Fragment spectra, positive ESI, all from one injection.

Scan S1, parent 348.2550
strong (>30%): 121.0649 [C8H9O+]
medium (5-30%): 93.0705 [C7H9+] 95.0611 95.0852 [C7H11+] 122.0693 138.0914 [C8H12NO+] 144.0811
weak (<5%): 77.0388 91.0535 103.0550 [C8H7+] 104.0568 109.1015 111.0808 119.0868 147.1173 287.1985 348.2529 [C21H34NO3+ precursor]
Ion formula C21H34NO3+; adduct and structure open. Likely class: Benzene and substituted derivatives. Estimated probability 1.00. RT = 6.3 min

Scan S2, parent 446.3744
strong (>30%): 95.0612 [C5H7N2+] 112.0879 [C5H10N3+] 428.3640 [C27H46N3O+ loss of H2O] 429.3694
medium (5-30%): 113.0925 123.0806 [C8H11O+] 426.3438 430.3791 446.3775 [C27H48N3O2+ precursor]
weak (<5%): 96.0640 123.0404 135.1138 [C5H15N2O2+] 333.2767
Tentative composition C27H48N3O2+. Likely class: Fatty Acyls. Estimated probability 0.89. RT = 6.3 min

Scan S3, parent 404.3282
strong (>30%): 95.0608 [C5H7N2+] 112.0879 [C5H10N3+] 386.3178 [C24H40N3O+ loss of H2O]
medium (5-30%): 96.0631 368.3058 [C24H38N3+ loss of 2 H2O] 387.3208
weak (<5%): 83.0571 113.0881 116.0718 [C5H10NO2+] 125.0598 144.0799 388.3212 402.3088
Likely formula C24H41N3O2 ([M+H]+, ion C24H42N3O2+). Likely class: Fatty Acyls. Estimated probability 0.83. RT = 5.7 min

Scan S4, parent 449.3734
strong (>30%): 115.0872 [C5H11N2O+] 116.0709 [C5H10NO2+] 432.3495 [C27H46NO3+ loss of NH3]
medium (5-30%): 116.0902 117.0742 121.0654 [C8H9O+] 121.0992 133.1001 144.0816 149.1300 413.3557 [C27H45N2O+ loss of 2 H2O] 431.3710 433.3544 449.3766 [C27H49N2O3+ precursor]
weak (<5%): 95.0866 [C7H11+] 98.0596 133.0622 349.2850 385.3532 386.3474 414.3456 447.3143
Likely formula C27H48N2O3 ([M+H]+, ion C27H49N2O3+). Likely class: Carboxylic acids and derivatives. Estimated probability 0.96. RT = 6.9 min

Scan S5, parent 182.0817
strong (>30%): 91.0545 [C7H7+ benzyl/tropylium] 95.0495 [C6H7O+ (piece *c1ccc(O)cc1)] 119.0491 [C8H7O+ loss of CH5NO2] 123.0442 [C7H7O2+ loss of C2H5NO] 136.0760 [C8H10NO+ tyrosine immonium]
medium (5-30%): 92.0578 105.0442 107.0495 [C7H7O+ hydroxybenzyl] 109.0656 [C7H9O+ (piece *Cc1ccc(O)cc1)] 118.0651 [C8H8N+ loss of CH2O2 + H2O] 120.0527 147.0445 [C9H7O2+ loss of H2O + NH3]
weak (<5%): 77.0391 [C6H5+ phenyl] 96.0528 103.0548 [C8H7+ loss of CH5NO3] 124.0475 137.0786 165.0552 [C9H9O3+ loss of NH3]
Putatively Tyrosine (C9H11NO3, [M+H]+): NC(Cc1ccc(O)cc1)C(=O)O. Compound class: Organic acids and derivatives / Carboxylic acids and derivatives. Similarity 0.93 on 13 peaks. RT = 0.6 min

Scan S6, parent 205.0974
strong (>30%): 118.0655 [C8H8N+ (piece *c1c[nH]c2ccccc12)] 143.0731 [C10H9N+•] 144.0808 146.0600 [C9H8NO+ loss of C2H5NO]
medium (5-30%): 91.0545 [C7H7+] 115.0542 [C9H7+ loss of C2H6N2O2] 116.0588 117.0588 119.0688 130.0657 [C9H8N+ indolylmethyl (quinolinium)] 132.0805 [C9H10N+ (piece *Cc1c[nH]c2ccccc12)] 142.0650 [C10H8N+ loss of CH5NO2] 145.0848 147.0638 159.0917 [C10H11N2+ tryptophan immonium] 170.0615 188.0722
weak (<5%): 131.0708 133.0831 155.0598
[M+H]+ of Tryptophan (C11H12N2O2); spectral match. NC(Cc1c[nH]c2ccccc12)C(=O)O. (Organoheterocyclic compounds > Indoles and derivatives). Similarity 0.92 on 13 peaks. RT = 1.6 min

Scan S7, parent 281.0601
strong (>30%): 235.0546 [C11H11N2O2S+ loss of CH2O2]
medium (5-30%): 162.0776 166.0347 178.0354 193.0434 [C9H9N2OS+ loss of C3H4O3] 208.0447 236.0586 237.0546
weak (<5%): 147.0656 149.0052 [C8H5OS+] 151.0233 163.0213 167.0356 180.0470 190.0335 194.0470 195.0581 210.0413 234.0216 [C11H8NO3S+ loss of CH5NO]
Likely formula C12H12N2O4S ([M+H]+, ion C12H13N2O4S+). Estimated probability 0.91. RT = 2.9 min

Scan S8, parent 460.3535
strong (>30%): 95.0606 [C5H7N2+] 112.0868 [C5H10N3+] 442.3443 [C27H44N3O2+ loss of H2O]
medium (5-30%): 113.0907 121.0619 [C3H9N2O3+] 138.0948 322.2496 [C18H32N3O2+] 414.3464 424.3347 [C27H42N3O+ loss of 2 H2O] 443.3461 444.3519 460.3494 [C27H46N3O3+ precursor]
weak (<5%): 95.0880 170.0617 250.1913 [C14H24N3O+]
Likely formula C27H45N3O3 ([M+H]+, ion C27H46N3O3+). Likely class: Fatty Acyls. Estimated probability 0.79. RT = 5.7 min.
Possible structures for C27H45N3O3 [M+H]+ (probability): CCCCCC(O)C=CC1CCC(=O)C1CCCCCCCCC(=O)NCCc1cnc[nH]1 (in silico) 0.13 | CCCCCCC=CC1C(O)CC(=O)C1CCCCCCCCC(=O)NCCc1cnc[nH]1 (in silico) 0.03 | not listed 0.84

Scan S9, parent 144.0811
strong (>30%): 115.0552 [C9H7+ loss of CH3N] 117.0587 144.0815
medium (5-30%): 91.0544 [C7H7+ loss of C3H3N] 95.0500 105.0455 116.0593 118.0731 127.0555 128.0496 [C9H6N+ loss of CH4] 142.0648
weak (<5%): 77.0389 78.0489 89.0395 90.0465 102.0477 103.0531 104.0522 126.0453 129.0569 141.0571
Ion formula C10H10N+; adduct and structure open. Likely class: Indoles and derivatives. Estimated probability 1.00. RT = 2.1 min

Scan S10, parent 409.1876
strong (>30%): 146.0598 [C9H8NO+] 188.0712 [C11H10NO2+]
medium (5-30%): 132.0799 144.0815 159.0916 [C10H11N2+] 189.0751 205.0979 [C11H13N2O2+]
Ion formula C22H25N4O4+; adduct and structure open. Likely class: Indoles and derivatives. Estimated probability 0.99. RT = 1.8 min.
Possible structures for C11H12N2O2 [2M+H]+ (probability): Tryptophan, NC(Cc1c[nH]c2ccccc12)C(=O)O 0.30 | not listed 0.70

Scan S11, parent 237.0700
strong (>30%): 166.0326 [C8H8NOS+ loss of C3H5NO] 178.0319 [C9H8NOS+ loss of C2H5NO] 208.0427 [C10H10NO2S+ loss of CH3N] 237.0702 [C11H13N2O2S+ precursor]
medium (5-30%): 118.0659 [C8H8N+] 135.0912 [C8H11N2+] 146.0609 [C9H8NO+ loss of C2H5NOS] 147.0697 149.0058 [C8H5OS+ loss of C3H8N2O] 150.0381 [C8H8NS+ loss of C3H5NO2] 151.0201 161.0929 163.0209 [C9H7OS+ loss of C2H6N2O] 163.0864 [C9H11N2O+ loss of C2H2OS] 167.0371 179.0359 180.0512 192.0509 194.0264 [C9H8NO2S+ loss of C2H5N] 195.0589 [C9H11N2OS+ loss of C2H2O] 209.0765 234.9525
Likely formula C11H12N2O2S ([M+H]+, ion C11H13N2O2S+). Estimated probability 0.92. RT = 2.0 min

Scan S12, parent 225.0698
strong (>30%): 149.0061 [C8H5OS+ loss of C2H8N2O]
medium (5-30%): 121.0107 [C7H5S+] 135.0267 [C8H7S+ loss of C2H6N2O2] 138.0372 [C7H8NS+ loss of C3H5NO2] 147.0695 150.0080 163.0232 166.0324 [C8H8NOS+ loss of C2H5NO] 208.0432 [C10H10NO2S+ loss of NH3]
weak (<5%): 122.0158 130.0405 162.0372 180.0466
Tentative composition C10H13N2O2S+. This ion alone may not settle the call. Estimated probability 0.74. RT = 1.1 min

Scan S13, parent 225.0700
strong (>30%): 146.0610 [C9H8NO+ loss of CH5NOS] 147.0678 [C9H9NO+•] 149.0060 [C8H5OS+ loss of C2H8N2O] 180.0484 [C9H10NOS+ loss of CH3NO] 208.0430 [C10H10NO2S+ loss of NH3]
medium (5-30%): 121.0111 [C7H5S+] 123.0257 [C7H7S+] 133.0533 [C8H7NO+•] 134.0612 [C8H8NO+ loss of C2H5NOS] 135.0274 [C8H7S+ loss of C2H6N2O2] 135.0675 [C8H9NO+•] 136.0777 138.0382 [C7H8NS+ loss of C3H5NO2] 139.0221 [C7H7OS+ loss of C3H6N2O] 150.0076 151.0217 [C8H7OS+ loss of C2H6N2O] 152.0508 153.0367 [C8H9OS+ loss of C2H4N2O] 162.0383 [C9H8NS+ loss of CH5NO2] 163.0224 [C9H7OS+ loss of CH6N2O] 166.0306 209.0458
Likely formula C10H12N2O2S ([M+H]+, ion C10H13N2O2S+). Estimated probability 0.93. RT = 1.5 min.
Possible structures for C10H12N2O2S [M+H]+ (probability): NCCc1cc(O)c2c(c1)SCC(=O)N2 (in silico) 0.06 | NCCc1cc(O)c2c(c1)SC(=O)CN2 (in silico) 0.04 | NCCc1ccc(O)c2c1SC(C=O)N2 0.03 | NCCc1ccc(O)c2c1SCC(=O)N2 (in silico) 0.03 | not listed 0.84

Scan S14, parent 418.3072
strong (>30%): 136.0874 [C7H10N3+]
medium (5-30%): 95.0608 [C5H7N2+] 109.0757 [C6H9N2+] 112.0858 122.0708 [C6H8N3+] 137.0905 161.0949 [C9H11N3+•] 162.1028 [C9H12N3+] 400.2967 [C24H38N3O2+ loss of H2O] 418.3080 [C24H40N3O3+ precursor]
weak (<5%): 93.0702 107.0579 119.0617 123.1166 137.0717 [C7H9N2O+] 148.0875 197.0793 306.2473 383.2726 389.2847 401.2870
Tentative composition C24H40N3O3+. Estimated probability 0.70. RT = 5.2 min

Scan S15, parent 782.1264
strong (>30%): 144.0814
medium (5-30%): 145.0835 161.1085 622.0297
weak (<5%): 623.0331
No confident match or formula. RT = 2.3 min

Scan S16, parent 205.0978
strong (>30%): 118.0654 [C8H8N+ (piece *c1c[nH]c2ccccc12)] 143.0730 [C10H9N+•] 144.0805 146.0603 [C9H8NO+ loss of C2H5NO]
medium (5-30%): 91.0543 [C7H7+] 115.0545 [C9H7+ loss of C2H6N2O2] 117.0582 [C8H7N+•] 119.0687 130.0653 [C9H8N+ indolylmethyl (quinolinium)] 132.0811 [C9H10N+ (piece *Cc1c[nH]c2ccccc12)] 142.0654 [C10H8N+ loss of CH5NO2] 147.0630 159.0924 [C10H11N2+ tryptophan immonium] 170.0603 [C11H8NO+ loss of H2O + NH3] 188.0713 [C11H10NO2+ loss of NH3]
weak (<5%): 116.0578 133.0836 145.0831 155.0603 160.0758
Tryptophan, C11H12N2O2, [M+H]+, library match (level 2). SMILES NC(Cc1c[nH]c2ccccc12)C(=O)O. Belongs to Indoles and derivatives. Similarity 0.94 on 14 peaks. RT = 1.7 min

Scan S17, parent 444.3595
strong (>30%): 95.0604 [C5H7N2+] 112.0867 [C5H10N3+] 426.3484 [C27H44N3O+ loss of H2O] 427.3535
medium (5-30%): 96.0646 113.0884 408.3378 [C27H42N3+ loss of 2 H2O] 428.3586
weak (<5%): 83.0607
Likely formula C27H45N3O2 ([M+H]+, ion C27H46N3O2+). Likely class: Fatty Acyls. Estimated probability 0.86. RT = 6.2 min

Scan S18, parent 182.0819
strong (>30%): 91.0546 [C7H7+ benzyl/tropylium] 95.0495 [C6H7O+ (piece *c1ccc(O)cc1)] 119.0493 [C8H7O+ loss of CH5NO2] 123.0442 [C7H7O2+ loss of C2H5NO] 136.0758 [C8H10NO+ tyrosine immonium]
medium (5-30%): 77.0395 [C6H5+ phenyl] 92.0581 105.0453 107.0494 [C7H7O+ hydroxybenzyl] 118.0649 [C8H8N+ loss of CH2O2 + H2O] 120.0534 137.0797 147.0450 [C9H7O2+ loss of H2O + NH3]
weak (<5%): 96.0529 103.0537 [C8H7+ loss of CH5NO3] 109.0644 [C7H9O+ (piece *Cc1ccc(O)cc1)] 124.0468
Tyrosine, C9H11NO3, [M+H]+, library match (level 2). SMILES NC(Cc1ccc(O)cc1)C(=O)O. Class: Organic acids and derivatives / Carboxylic acids and derivatives. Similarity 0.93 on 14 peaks. RT = 0.6 min

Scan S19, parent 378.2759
strong (>30%): 136.0872 [C7H10N3+]
medium (5-30%): 95.0608 [C5H7N2+] 109.0748 119.0601 [C7H7N2+] 122.0713 [C6H8N3+] 137.0894 148.0859 342.2566 [C21H32N3O+ loss of 2 H2O] 360.2650 [C21H34N3O2+ loss of H2O] 361.2699 378.2741 [C21H36N3O3+ precursor]
weak (<5%): 107.0604 [C6H7N2+] 121.0647 123.0553 137.0706 [C7H9N2O+] 138.0729 152.0814 [C7H10N3O+] 224.2017 313.2195 331.2380 343.2450 349.2565
Best formula C21H35N3O3 as [M+H]+; not identified further. RT = 4.6 min

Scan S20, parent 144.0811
strong (>30%): 115.0544 [C9H7+ loss of CH3N] 117.0588 144.0803
medium (5-30%): 89.0384 [C7H5+ loss of C3H5N] 91.0541 [C7H7+ loss of C3H3N] 103.0542 [C8H7+ loss of C2H3N] 116.0589 118.0658 127.0547 [C10H7+ loss of NH3] 128.0497 [C9H6N+ loss of CH4] 129.0586 142.0648
weak (<5%): 77.0398 90.0455 92.0575 95.0504 102.0452 105.0449 126.0471 134.0605
Ion formula C10H10N+; adduct and structure open. Likely class: Indoles and derivatives. Estimated probability 1.00. RT = 2.2 min

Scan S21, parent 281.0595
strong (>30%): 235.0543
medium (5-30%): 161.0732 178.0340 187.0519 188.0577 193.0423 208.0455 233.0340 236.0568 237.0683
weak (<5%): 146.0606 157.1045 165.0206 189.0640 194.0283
No confident match or formula. RT = 1.3 min

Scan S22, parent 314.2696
strong (>30%): 180.1755 [C12H22N+] 226.1817 [C13H24NO2+ loss of C5H12O]
medium (5-30%): 88.1126 [C5H14N+] 95.0865 [C7H11+] 110.0955 121.1014 [C9H13+] 123.0804 [C8H11O+] 124.1111 138.1284 [C9H16N+] 139.1288 144.0794 149.0601 163.1487 [C12H19+] 181.1780 190.1619 208.1693 227.1852 268.2611 296.2570
weak (<5%): 125.1151 156.1432 297.2649
Likely formula C18H35NO3 ([M+H]+, ion C18H36NO3+). Estimated probability 0.99. RT = 6.6 min.
Possible structures for C18H35NO3 [M+H]+ (probability): CCCCCNC(=O)CCCCCCCCCCCC(=O)O (in silico) 0.08 | CCC(C)CNC(=O)CCCCCCCCCCCC(=O)O (in silico) 0.06 | not listed 0.86

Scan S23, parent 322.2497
strong (>30%): 95.0608 [C5H7N2+] 112.0876 [C5H10N3+] 322.2492 [C18H32N3O2+ precursor]
medium (5-30%): 83.0623 96.0620 113.0914 304.2393 [C18H30N3O+ loss of H2O]
weak (<5%): 95.0850 97.1011
Likely formula C18H31N3O2 ([M+H]+, ion C18H32N3O2+). Likely class: Fatty Acyls. Estimated probability 0.82. RT = 4.7 min

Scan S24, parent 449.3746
strong (>30%): 115.0867 [C5H11N2O+] 116.0706 [C5H10NO2+]
medium (5-30%): 133.0981 [C5H13N2O2+] 431.3658 [C27H47N2O2+ loss of H2O] 432.3485 [C27H46NO3+ loss of NH3] 433.3509 449.3748 [C27H49N2O3+ precursor]
weak (<5%): 87.0916 93.0697 95.0865 97.0752 107.0856 109.1017 117.0740 121.1026 135.1153 144.0802 149.1315 385.3578 386.3427 413.3508 414.3528
Likely formula C27H48N2O3 ([M+H]+, ion C27H49N2O3+). Likely class: Carboxylic acids and derivatives. Estimated probability 0.99. RT = 6.9 min

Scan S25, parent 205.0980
strong (>30%): 118.0654 [C8H8N+ (piece *c1c[nH]c2ccccc12)] 143.0732 [C10H9N+•] 144.0808 146.0604 [C9H8NO+ loss of C2H5NO]
medium (5-30%): 91.0547 [C7H7+] 115.0547 [C9H7+ loss of C2H6N2O2] 117.0594 119.0686 130.0654 [C9H8N+ indolylmethyl (quinolinium)] 132.0811 [C9H10N+ (piece *Cc1c[nH]c2ccccc12)] 142.0658 [C10H8N+ loss of CH5NO2] 147.0638 159.0927 [C10H11N2+ tryptophan immonium] 170.0604 [C11H8NO+ loss of H2O + NH3] 188.0718 [C11H10NO2+ loss of NH3]
weak (<5%): 116.0591 131.0702 133.0838 145.0833 155.0605 160.0770
Neutral formula C11H12N2O2 ([M+H]+); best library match Tryptophan, SMILES NC(Cc1c[nH]c2ccccc12)C(=O)O. (Organoheterocyclic compounds / Indoles and derivatives). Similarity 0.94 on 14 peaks. RT = 1.8 min

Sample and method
MS platform: maXis
Sample: run type: standard; material: synthetic N-acyl amide mixture from C22:3 fatty acid; method: LC-MS/MS positive mode, maXis Q-ToF
Data set: Synthetic mixtures of acyl amides
Accession: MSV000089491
